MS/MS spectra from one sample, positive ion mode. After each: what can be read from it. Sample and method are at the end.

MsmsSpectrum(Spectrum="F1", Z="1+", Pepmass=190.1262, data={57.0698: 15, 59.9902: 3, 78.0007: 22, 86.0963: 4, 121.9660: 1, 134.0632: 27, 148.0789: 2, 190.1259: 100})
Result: C9H20NOS+; most likely C9H19NOS as [M+H]+. No structure assigned. (p = 0.87). Eluted at 14.1 min.
Peak formulas, by exact mass: 190.1259 = C9H20NOS+ precursor; 134.0632 = C5H12NOS+ loss of C4H8; 86.0963 = C5H12N+; 78.0007 = CH4NOS+; 59.9902 = CH2NS+; 57.0698 = C4H9+

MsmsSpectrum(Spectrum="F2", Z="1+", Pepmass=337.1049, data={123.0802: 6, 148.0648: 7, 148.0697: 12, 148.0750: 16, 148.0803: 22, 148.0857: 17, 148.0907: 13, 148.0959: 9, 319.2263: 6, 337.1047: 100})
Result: No annotation. Eluted at 14.3 min.

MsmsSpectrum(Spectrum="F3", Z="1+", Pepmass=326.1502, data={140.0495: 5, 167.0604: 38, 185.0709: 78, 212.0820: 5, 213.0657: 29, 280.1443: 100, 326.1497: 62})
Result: C18H20N3O3+; most likely C18H19N3O3 as [M+H]+. No structure assigned. (p = 0.98). Eluted at 14.3 min.
Peak formulas, by exact mass: 326.1497 = C18H20N3O3+ precursor; 280.1443 = C17H18N3O+ loss of CH2O2; 213.0657 = C12H9N2O2+; 212.0820 = C12H10N3O+; 185.0709 = C11H9N2O+; 167.0604 = C11H7N2+; 140.0495 = C10H6N+
Structure candidates for C18H19N3O3 [M+H]+, most likely first: CCC(C)C(NC(=O)c1cc2c(cn1)[nH]c1ccccc12)C(=O)O (5%); CC(C)CC(NC(=O)c1nccc2c1[nH]c1ccccc12)C(=O)O (in silico) (4%); CC(C)CC(NC(=O)c1cc2c(cn1)[nH]c1ccccc12)C(=O)O (3%); something else (88%)

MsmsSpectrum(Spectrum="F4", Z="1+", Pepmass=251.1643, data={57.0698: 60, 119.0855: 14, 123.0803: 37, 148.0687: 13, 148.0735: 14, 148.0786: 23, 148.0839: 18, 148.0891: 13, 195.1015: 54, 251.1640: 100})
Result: C15H23O3+; most likely C15H22O3 as [M+H]+. No structure assigned. (p = 0.95). Eluted at 14.3 min.
Peak formulas, by exact mass: 251.1640 = C15H23O3+ precursor; 195.1015 = C11H15O3+ loss of C4H8; 123.0803 = C8H11O+; 119.0855 = C9H11+; 57.0698 = C4H9+
Structure candidates for C15H22O3 [M+H]+, most likely first: 3,5-Di-Tert-Butyl-4-Hydroxybenzoic Acid, CC(C)(C)c1cc(C(=O)O)cc(C(C)(C)C)c1O (27%); something else (73%)

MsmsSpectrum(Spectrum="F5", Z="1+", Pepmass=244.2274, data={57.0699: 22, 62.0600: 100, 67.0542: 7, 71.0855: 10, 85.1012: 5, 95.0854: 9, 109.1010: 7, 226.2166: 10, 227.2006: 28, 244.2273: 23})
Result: Level 2: N-lauroylethanolamine | C14H29NO2 | [M+H]+ | CCCCCCCCCCCC(=O)NCCO The spectrum does not place double bonds or branches. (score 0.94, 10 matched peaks). Eluted at 14.4 min.
Peak formulas, by exact mass: 244.2273 = C14H30NO2+ precursor; 227.2006 = C14H27O2+ loss of NH3; 226.2166 = C14H28NO+ loss of H2O; 109.1010 = C8H13+; 95.0854 = C7H11+; 71.0855 = C5H11+; 67.0542 = C5H7+; 62.0600 = C2H8NO+; 57.0699 = C4H9+

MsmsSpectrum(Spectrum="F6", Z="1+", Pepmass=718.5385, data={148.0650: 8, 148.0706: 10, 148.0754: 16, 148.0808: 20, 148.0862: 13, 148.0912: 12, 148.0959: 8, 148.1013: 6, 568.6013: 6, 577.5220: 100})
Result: Lipid: PE 34:1 (C39H76NO8P, [M+H]+). Eluted at 14.4 min.

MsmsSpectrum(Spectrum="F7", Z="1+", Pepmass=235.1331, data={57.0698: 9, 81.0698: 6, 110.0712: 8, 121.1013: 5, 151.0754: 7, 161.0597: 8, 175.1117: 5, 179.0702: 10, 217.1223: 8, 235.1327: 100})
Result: Ion formula C14H19O3+; adduct and structure open. (p = 0.99). Eluted at 14.4 min.
Peak formulas, by exact mass: 235.1327 = C14H19O3+ precursor; 217.1223 = C14H17O2+ loss of H2O; 179.0702 = C10H11O3+ loss of C4H8; 175.1117 = C12H15O+ loss of C2H4O2; 161.0597 = C10H9O2+ loss of C4H10O; 151.0754 = C9H11O2+ loss of C5H8O; 121.1013 = C9H13+; 81.0698 = C6H9+; 57.0698 = C4H9+

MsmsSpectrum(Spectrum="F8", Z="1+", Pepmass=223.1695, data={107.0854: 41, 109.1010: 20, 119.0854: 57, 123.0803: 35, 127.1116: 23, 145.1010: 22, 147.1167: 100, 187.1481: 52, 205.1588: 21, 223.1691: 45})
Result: C14H23O2+; most likely C14H22O2 as [M+H]+. No structure assigned. (p = 0.85). Eluted at 14.5 min.
Peak formulas, by exact mass: 223.1691 = C14H23O2+ precursor; 205.1588 = C14H21O+ loss of H2O; 187.1481 = C14H19+ loss of 2 H2O; 147.1167 = C11H15+ loss of C3H8O2; 145.1010 = C11H13+ loss of C3H10O2; 127.1116 = C8H15O+ loss of C6H8O; 123.0803 = C8H11O+; 119.0854 = C9H11+; 109.1010 = C8H13+; 107.0854 = C8H11+

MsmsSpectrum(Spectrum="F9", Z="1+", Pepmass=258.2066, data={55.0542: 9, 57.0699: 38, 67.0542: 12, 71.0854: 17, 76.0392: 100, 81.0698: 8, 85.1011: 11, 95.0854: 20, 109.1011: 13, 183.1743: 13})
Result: Neutral formula C14H27NO3 ([M+H]+); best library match N-Lauroylglycine, SMILES CCCCCCCCCCCC(=O)NCC(=O)O. Chain isomers are possible. (Carboxylic acids and derivatives). Eluted at 14.5 min.
Peak formulas, by exact mass: 109.1011 = C8H13+; 95.0854 = C7H11+; 85.1011 = C6H13+; 81.0698 = C6H9+; 76.0392 = C2H6NO2+; 71.0854 = C5H11+; 67.0542 = C5H7+; 57.0699 = C4H9+; 55.0542 = C4H7+

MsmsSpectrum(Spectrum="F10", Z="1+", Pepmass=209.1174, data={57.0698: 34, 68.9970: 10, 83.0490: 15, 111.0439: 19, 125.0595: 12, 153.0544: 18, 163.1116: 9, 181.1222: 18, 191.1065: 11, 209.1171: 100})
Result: Ion formula C12H17O3+; adduct and structure open. (p = 1.00). Eluted at 14.5 min.
Peak formulas, by exact mass: 209.1171 = C12H17O3+ precursor; 191.1065 = C12H15O2+ loss of H2O; 181.1222 = C11H17O2+ loss of CO; 163.1116 = C11H15O+ loss of CH2O2; 153.0544 = C8H9O3+ loss of C4H8; 125.0595 = C7H9O2+ loss of C5H8O; 111.0439 = C6H7O2+ loss of C6H10O; 83.0490 = C5H7O+; 68.9970 = C3HO2+; 57.0698 = C4H9+

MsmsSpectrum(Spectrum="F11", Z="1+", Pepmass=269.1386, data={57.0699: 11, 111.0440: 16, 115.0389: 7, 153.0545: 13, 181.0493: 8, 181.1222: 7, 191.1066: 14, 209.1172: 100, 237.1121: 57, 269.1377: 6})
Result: Ion formula C14H21O5+; adduct and structure open. (p = 1.00). Eluted at 14.6 min.
Peak formulas, by exact mass: 269.1377 = C14H21O5+ precursor; 237.1121 = C13H17O4+ loss of CH4O; 209.1172 = C12H17O3+ loss of C2H4O2; 191.1066 = C12H15O2+ loss of C2H6O3; 181.1222 = C11H17O2+ loss of C3H4O3; 181.0493 = C9H9O4+ loss of C5H12O; 153.0545 = C8H9O3+; 115.0389 = C5H7O3+; 111.0440 = C6H7O2+; 57.0699 = C4H9+

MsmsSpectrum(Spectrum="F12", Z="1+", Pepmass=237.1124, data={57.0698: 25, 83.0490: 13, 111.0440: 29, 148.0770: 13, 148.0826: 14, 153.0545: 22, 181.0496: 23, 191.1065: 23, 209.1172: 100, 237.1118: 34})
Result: Ion formula C13H17O4+; adduct and structure open. (p = 0.99). Eluted at 14.6 min.
Peak formulas, by exact mass: 237.1118 = C13H17O4+ precursor; 209.1172 = C12H17O3+ loss of CO; 191.1065 = C12H15O2+ loss of CH2O2; 181.0496 = C9H9O4+ loss of C4H8; 153.0545 = C8H9O3+ loss of C5H8O; 111.0440 = C6H7O2+; 83.0490 = C5H7O+; 57.0698 = C4H9+

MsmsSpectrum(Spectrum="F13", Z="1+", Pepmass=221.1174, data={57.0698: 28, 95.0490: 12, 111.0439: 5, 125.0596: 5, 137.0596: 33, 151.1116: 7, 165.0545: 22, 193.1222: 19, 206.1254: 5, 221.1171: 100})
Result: Ion formula C13H17O3+; adduct and structure open. (p = 1.00). Eluted at 14.6 min.
Peak formulas, by exact mass: 221.1171 = C13H17O3+ precursor; 193.1222 = C12H17O2+ loss of CO; 165.0545 = C9H9O3+ loss of C4H8; 151.1116 = C10H15O+ loss of C3H2O2; 137.0596 = C8H9O2+ loss of C5H8O; 125.0596 = C7H9O2+ loss of C6H8O; 111.0439 = C6H7O2+; 95.0490 = C6H7O+; 57.0698 = C4H9+

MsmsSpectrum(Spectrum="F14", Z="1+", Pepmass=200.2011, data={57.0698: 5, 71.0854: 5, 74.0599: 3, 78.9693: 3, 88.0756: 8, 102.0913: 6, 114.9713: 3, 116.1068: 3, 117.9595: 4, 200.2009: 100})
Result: C12H26NO+; most likely C12H25NO as [M+H]+. No structure assigned. (p = 0.95). Eluted at 14.7 min.
Peak formulas, by exact mass: 200.2009 = C12H26NO+ precursor; 116.1068 = C6H14NO+ loss of C6H12; 102.0913 = C5H12NO+ loss of C7H14; 88.0756 = C4H10NO+; 74.0599 = C3H8NO+; 71.0854 = C5H11+; 57.0698 = C4H9+
Structure candidates for C12H25NO [M+H]+, most likely first: Dodecanamide, CCCCCCCCCCCC(N)=O (36%); something else (64%)

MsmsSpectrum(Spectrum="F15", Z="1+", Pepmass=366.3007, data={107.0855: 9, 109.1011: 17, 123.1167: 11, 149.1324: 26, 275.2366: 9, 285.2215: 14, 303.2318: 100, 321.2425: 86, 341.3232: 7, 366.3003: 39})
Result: Ion formula C22H40NO3+; adduct and structure open. (p = 1.00). Eluted at 14.7 min.
Peak formulas, by exact mass: 366.3003 = C22H40NO3+ precursor; 321.2425 = C20H33O3+ loss of C2H7N; 303.2318 = C20H31O2+ loss of C2H9NO; 285.2215 = C20H29O+ loss of C2H11NO2; 275.2366 = C19H31O+ loss of C3H9NO2; 149.1324 = C11H17+; 123.1167 = C9H15+; 109.1011 = C8H13+; 107.0855 = C8H11+

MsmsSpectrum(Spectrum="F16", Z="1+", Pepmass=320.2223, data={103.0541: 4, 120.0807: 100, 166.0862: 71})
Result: [M+H]+ of Phe-C10:0 (C19H29NO3); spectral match. CCCCCCCCCC(=O)NC(Cc1ccccc1)C(=O)O. Eluted at 14.7 min.
Peak formulas, by exact mass: 166.0862 = C9H12NO2+; 120.0807 = C8H10N+ phenylalanine immonium; 103.0541 = C8H7+

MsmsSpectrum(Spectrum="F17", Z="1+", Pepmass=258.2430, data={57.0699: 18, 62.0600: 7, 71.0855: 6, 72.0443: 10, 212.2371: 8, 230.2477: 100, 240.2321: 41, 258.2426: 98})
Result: C15H32NO2+; most likely C15H31NO2 as [M+H]+. No structure assigned. Likely class: Carboxylic acids and derivatives. (p = 0.93). Eluted at 14.9 min.
Peak formulas, by exact mass: 258.2426 = C15H32NO2+ precursor; 240.2321 = C15H30NO+ loss of H2O; 230.2477 = C14H32NO+ loss of CO; 212.2371 = C14H30N+ loss of CH2O2; 72.0443 = C3H6NO+; 71.0855 = C5H11+; 62.0600 = C2H8NO+; 57.0699 = C4H9+
Structure candidates for C15H31NO2 [M+H]+, most likely first: CCCCCCCCCCCCN(C=O)CCO (in silico) (20%); something else (80%)

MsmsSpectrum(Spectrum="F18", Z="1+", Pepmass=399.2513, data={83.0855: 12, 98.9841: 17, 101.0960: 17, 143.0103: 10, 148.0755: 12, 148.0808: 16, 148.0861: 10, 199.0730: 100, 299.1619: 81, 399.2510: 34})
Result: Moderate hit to Tri(butoxyethyl)phosphate, O(CCOCCCC)P(=O)(OCCOCCCC)OCCOCCCC; C18H39O7P as [M+H]+. The formula is firmer than the structure. (Organic phosphoric acids and derivatives). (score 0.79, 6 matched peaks). Eluted at 14.9 min.
Peak formulas, by exact mass: 399.2510 = C18H40O7P+ precursor; 299.1619 = C12H28O6P+; 199.0730 = C6H16O5P+; 143.0103 = C2H8O5P+; 101.0960 = C6H13O+; 98.9841 = H4O4P+; 83.0855 = C6H11+

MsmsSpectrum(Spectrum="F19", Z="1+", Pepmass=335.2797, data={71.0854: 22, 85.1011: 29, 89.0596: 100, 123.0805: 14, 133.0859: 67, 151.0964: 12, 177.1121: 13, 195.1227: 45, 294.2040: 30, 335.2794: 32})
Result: C18H39O5+; most likely C18H38O5 as [M+H]+. No structure assigned. Likely class: Organooxygen compounds. (p = 0.94). Eluted at 15.0 min.
Peak formulas, by exact mass: 335.2794 = C18H39O5+ precursor; 195.1227 = C8H19O5+; 151.0964 = C6H15O4+; 123.0805 = C8H11O+; 85.1011 = C6H13+; 71.0854 = C5H11+
Structure candidates for C18H38O5 [M+H]+, most likely first: 2-[2-[2-(2-decoxyethoxy)ethoxy]ethoxy]ethanol, CCCCCCCCCCOCCOCCOCCOCCO (44%); 2-[2-[2-[2-(8-methylnonoxy)ethoxy]ethoxy]ethoxy]ethanol, CC(C)CCCCCCCOCCOCCOCCOCCO (4%); 2-[2-[2-[2-(3-methylnonoxy)ethoxy]ethoxy]ethoxy]ethanol, CCCCCCC(C)CCOCCOCCOCCOCCO (3%); something else (49%)

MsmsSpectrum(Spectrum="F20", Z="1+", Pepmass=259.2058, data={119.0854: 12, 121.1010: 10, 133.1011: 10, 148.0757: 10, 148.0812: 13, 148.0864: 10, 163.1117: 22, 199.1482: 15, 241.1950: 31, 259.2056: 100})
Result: Ion formula C18H27O+; adduct and structure open. (p = 1.00). Eluted at 15.1 min.
Peak formulas, by exact mass: 259.2056 = C18H27O+ precursor; 241.1950 = C18H25+ loss of H2O; 199.1482 = C15H19+ loss of C3H8O; 163.1117 = C11H15O+ loss of C7H12; 133.1011 = C10H13+; 121.1010 = C9H13+; 119.0854 = C9H11+

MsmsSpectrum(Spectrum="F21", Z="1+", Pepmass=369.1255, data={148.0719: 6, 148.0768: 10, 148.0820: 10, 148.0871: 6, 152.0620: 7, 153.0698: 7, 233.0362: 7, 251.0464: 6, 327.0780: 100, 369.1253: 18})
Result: C21H22O4P+; most likely C21H21O4P as [M+H]+. No structure assigned. Likely class: Organic phosphoric acids and derivatives. (p = 0.98). Eluted at 15.1 min.
Peak formulas, by exact mass: 369.1253 = C21H22O4P+ precursor; 327.0780 = C18H16O4P+ loss of C3H6; 251.0464 = C12H12O4P+; 233.0362 = C12H10O3P+; 153.0698 = C12H9+

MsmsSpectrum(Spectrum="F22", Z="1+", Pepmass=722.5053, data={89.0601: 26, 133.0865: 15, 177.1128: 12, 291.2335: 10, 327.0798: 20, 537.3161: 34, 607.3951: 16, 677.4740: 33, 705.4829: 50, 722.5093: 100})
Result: Unassigned. Eluted at 15.1 min.

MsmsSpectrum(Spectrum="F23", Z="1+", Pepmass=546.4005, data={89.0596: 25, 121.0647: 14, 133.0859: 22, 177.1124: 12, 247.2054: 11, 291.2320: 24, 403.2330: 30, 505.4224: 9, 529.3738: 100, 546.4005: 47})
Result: C29H56NO8+; most likely C29H52O8 as [M+NH4]+. No structure assigned. Likely class: Benzene and substituted derivatives. (p = 0.95). Eluted at 15.2 min.
Peak formulas, by exact mass: 546.4005 = C29H56NO8+ precursor; 529.3738 = C29H53O8+ loss of NH3; 403.2330 = C20H35O8+; 291.2320 = C19H31O2+; 247.2054 = C17H27O+; 121.0647 = C8H9O+
Structure candidates for C29H52O8 [M+NH4]+, most likely first: CCCCCCC(C)(C)c1ccc(OCCOCCOCCOCCOCCOCCOCCO)cc1 (31%); CCCCCCCCCc1ccc(OCCOCCOCCOCCOCCOCCOCCO)cc1 (15%); CCC(C)CCC(CC)c1ccc(OCCOCCOCCOCCOCCOCCOCCO)cc1 (5%); CC(C)CCCCCCc1ccc(OCCOCCOCCOCCOCCOCCOCCO)cc1 (4%); something else (45%)

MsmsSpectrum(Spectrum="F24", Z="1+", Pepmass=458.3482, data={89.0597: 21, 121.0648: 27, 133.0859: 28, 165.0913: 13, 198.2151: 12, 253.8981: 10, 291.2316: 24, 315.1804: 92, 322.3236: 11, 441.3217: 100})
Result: C25H48NO6+; most likely C25H44O6 as [M+NH4]+. No structure assigned. Likely class: Benzene and substituted derivatives. (p = 0.95). Eluted at 15.2 min.
Peak formulas, by exact mass: 441.3217 = C25H45O6+ loss of NH3; 315.1804 = C16H27O6+; 165.0913 = C10H13O2+; 121.0648 = C8H9O+
Structure candidates for C25H44O6 [M+NH4]+, most likely first: CCCCCCC(C)(C)c1ccc(OCCOCCOCCOCCOCCO)cc1 (50%); CCCCCCCCCc1ccc(OCCOCCOCCOCCOCCO)cc1 (6%); CCC(C)CCC(CC)c1ccc(OCCOCCOCCOCCOCCO)cc1 (4%); CCCCCC(C)(CC)c1ccc(OCCOCCOCCOCCOCCO)cc1 (4%); something else (36%)

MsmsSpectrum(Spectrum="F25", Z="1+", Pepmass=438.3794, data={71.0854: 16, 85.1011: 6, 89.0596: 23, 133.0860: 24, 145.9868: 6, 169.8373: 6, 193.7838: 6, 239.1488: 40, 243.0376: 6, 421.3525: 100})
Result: C23H52NO6+; most likely C23H48O6 as [M+NH4]+. No structure assigned. Likely class: Organooxygen compounds. (p = 0.95). Eluted at 15.3 min.
Peak formulas, by exact mass: 421.3525 = C23H49O6+ loss of NH3; 239.1488 = C10H23O6+; 85.1011 = C6H13+; 71.0854 = C5H11+
Structure candidates for C23H48O6 [M+NH4]+, most likely first: 2-[2-[2-[2-(2-tridecoxyethoxy)ethoxy]ethoxy]ethoxy]ethanol, CCCCCCCCCCCCCOCCOCCOCCOCCOCCO (13%); CC(C)CCCCCCCCCCOCCOCCOCCOCCOCCO (9%); CCCCCCCCCCC(C)COCCOCCOCCOCCOCCO (in silico) (3%); something else (75%)

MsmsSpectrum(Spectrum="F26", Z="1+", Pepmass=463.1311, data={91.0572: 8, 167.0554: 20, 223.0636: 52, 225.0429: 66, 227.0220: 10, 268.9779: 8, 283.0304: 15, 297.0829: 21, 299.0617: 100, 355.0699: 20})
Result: Ion formula C23H22F3N2O3S+; adduct and structure open. (p = 0.92). Eluted at 15.3 min.
Peak formulas, by exact mass: 355.0699 = C19H13F2N2OS+; 299.0617 = C16H9F2N2O2+; 91.0572 = C4H11S+

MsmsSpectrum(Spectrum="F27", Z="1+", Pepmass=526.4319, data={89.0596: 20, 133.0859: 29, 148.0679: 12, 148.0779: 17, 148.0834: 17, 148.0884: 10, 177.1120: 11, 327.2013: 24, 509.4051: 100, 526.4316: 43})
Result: C27H60NO8+; most likely C27H56O8 as [M+NH4]+. No structure assigned. Likely class: Organooxygen compounds. (p = 0.92). Eluted at 15.4 min.
Peak formulas, by exact mass: 526.4316 = C27H60NO8+ precursor; 509.4051 = C27H57O8+ loss of NH3; 327.2013 = C14H31O8+
Structure candidates for C27H56O8 [M+NH4]+, most likely first: CCCCCCCCCCCCCOCCOCCOCCOCCOCCOCCOCCO (31%); CC(C)CCCCCCCCCCOCCOCCOCCOCCOCCOCCOCCO (8%); something else (61%)

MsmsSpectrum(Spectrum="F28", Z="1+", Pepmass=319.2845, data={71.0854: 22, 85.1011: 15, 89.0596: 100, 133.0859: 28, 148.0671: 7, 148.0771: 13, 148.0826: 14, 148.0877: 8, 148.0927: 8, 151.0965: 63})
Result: Ion formula C18H39O4+; adduct and structure open. Likely class: Organooxygen compounds. (p = 1.00). Eluted at 15.4 min.
Peak formulas, by exact mass: 151.0965 = C6H15O4+; 85.1011 = C6H13+; 71.0854 = C5H11+

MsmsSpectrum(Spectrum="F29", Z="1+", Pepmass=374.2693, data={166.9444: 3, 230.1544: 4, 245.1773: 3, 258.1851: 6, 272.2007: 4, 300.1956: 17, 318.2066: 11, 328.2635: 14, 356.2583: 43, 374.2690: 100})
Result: C23H36NO3+; most likely C23H35NO3 as [M+H]+. No structure assigned. (p = 0.86). Eluted at 15.4 min.
Peak formulas, by exact mass: 374.2690 = C23H36NO3+ precursor; 356.2583 = C23H34NO2+ loss of H2O; 328.2635 = C22H34NO+ loss of CH2O2; 318.2066 = C19H28NO3+ loss of C4H8; 300.1956 = C19H26NO2+ loss of C4H10O; 272.2007 = C18H26NO+; 258.1851 = C17H24NO+; 230.1544 = C15H20NO+

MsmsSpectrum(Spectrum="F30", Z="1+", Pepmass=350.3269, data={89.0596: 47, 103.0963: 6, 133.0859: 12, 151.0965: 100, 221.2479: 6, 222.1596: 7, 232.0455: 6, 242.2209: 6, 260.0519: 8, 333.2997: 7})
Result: C19H44NO4+; most likely C19H40O4 as [M+NH4]+. No structure assigned. (p = 0.96). Eluted at 15.5 min.
Peak formulas, by exact mass: 333.2997 = C19H41O4+ loss of NH3; 151.0965 = C6H15O4+
Structure candidates for C19H40O4 [M+NH4]+, most likely first: 2-[2-(2-tridecoxyethoxy)ethoxy]ethanol, CCCCCCCCCCCCCOCCOCCOCCO (50%); something else (50%)

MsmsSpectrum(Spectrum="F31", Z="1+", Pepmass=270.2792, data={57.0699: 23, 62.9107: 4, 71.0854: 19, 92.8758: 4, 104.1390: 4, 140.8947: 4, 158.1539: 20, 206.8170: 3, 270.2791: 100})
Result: C17H36NO+; most likely C17H35NO as [M+H]+. No structure assigned. (p = 0.95). Eluted at 15.6 min.
Peak formulas, by exact mass: 270.2791 = C17H36NO+ precursor; 158.1539 = C9H20NO+; 71.0854 = C5H11+; 57.0699 = C4H9+
Structure candidates for C17H35NO [M+H]+, most likely first: N,N-bis(2-ethylhexyl)formamide, CCCCC(CC)CN(C=O)CC(CC)CCCC (28%); N,N-dioctylformamide, CCCCCCCCN(C=O)CCCCCCCC (6%); N-octylnonanamide, CCCCCCCCNC(=O)CCCCCCCC (4%); something else (62%)

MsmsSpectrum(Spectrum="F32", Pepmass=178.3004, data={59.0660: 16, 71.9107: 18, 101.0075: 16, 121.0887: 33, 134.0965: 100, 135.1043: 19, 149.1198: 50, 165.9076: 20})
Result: Unassigned. Eluted at 15.7 min.

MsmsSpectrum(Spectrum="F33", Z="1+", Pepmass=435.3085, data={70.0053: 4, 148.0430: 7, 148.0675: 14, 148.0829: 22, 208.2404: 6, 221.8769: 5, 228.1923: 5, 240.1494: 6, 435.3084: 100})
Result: Unassigned. Eluted at 15.7 min.

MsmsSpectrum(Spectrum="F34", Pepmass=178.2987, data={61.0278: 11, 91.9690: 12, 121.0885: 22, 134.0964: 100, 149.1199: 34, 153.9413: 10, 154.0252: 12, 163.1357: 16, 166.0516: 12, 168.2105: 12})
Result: No annotation. Eluted at 15.9 min.

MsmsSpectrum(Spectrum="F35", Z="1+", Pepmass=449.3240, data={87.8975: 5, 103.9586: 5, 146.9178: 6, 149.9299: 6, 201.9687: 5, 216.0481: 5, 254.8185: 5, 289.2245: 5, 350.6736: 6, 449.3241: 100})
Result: Unassigned. Eluted at 15.9 min.

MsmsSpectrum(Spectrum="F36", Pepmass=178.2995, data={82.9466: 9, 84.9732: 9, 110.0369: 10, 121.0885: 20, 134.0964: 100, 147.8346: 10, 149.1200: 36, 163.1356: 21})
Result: Not annotated. Eluted at 15.9 min.

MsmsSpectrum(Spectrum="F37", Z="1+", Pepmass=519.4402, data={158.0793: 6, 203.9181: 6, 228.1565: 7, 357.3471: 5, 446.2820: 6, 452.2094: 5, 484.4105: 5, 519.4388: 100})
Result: Unassigned. Eluted at 16.1 min.

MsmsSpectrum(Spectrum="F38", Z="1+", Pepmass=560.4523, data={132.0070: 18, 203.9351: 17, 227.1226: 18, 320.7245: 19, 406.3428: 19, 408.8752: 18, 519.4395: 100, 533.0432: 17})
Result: No confident match or formula. Eluted at 16.2 min.

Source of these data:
Organism: Escherichia coli
Mass spectrometer: Orbitrap Fusion Lumos
Study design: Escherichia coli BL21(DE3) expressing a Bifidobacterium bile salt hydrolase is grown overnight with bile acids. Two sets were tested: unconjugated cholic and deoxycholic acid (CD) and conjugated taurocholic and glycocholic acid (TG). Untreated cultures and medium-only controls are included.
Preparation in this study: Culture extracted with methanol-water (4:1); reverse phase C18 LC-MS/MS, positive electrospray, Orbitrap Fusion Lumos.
Genotype: expressing Bifidobacterium bile salt hydrolase
Treatment: untreated
Bile acid set: conjugated (TG)
Strain: BL21(DE3)
Method: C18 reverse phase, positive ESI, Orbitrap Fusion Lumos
Material: bacterial culture
Extract: methanol-water (4:1)
Title: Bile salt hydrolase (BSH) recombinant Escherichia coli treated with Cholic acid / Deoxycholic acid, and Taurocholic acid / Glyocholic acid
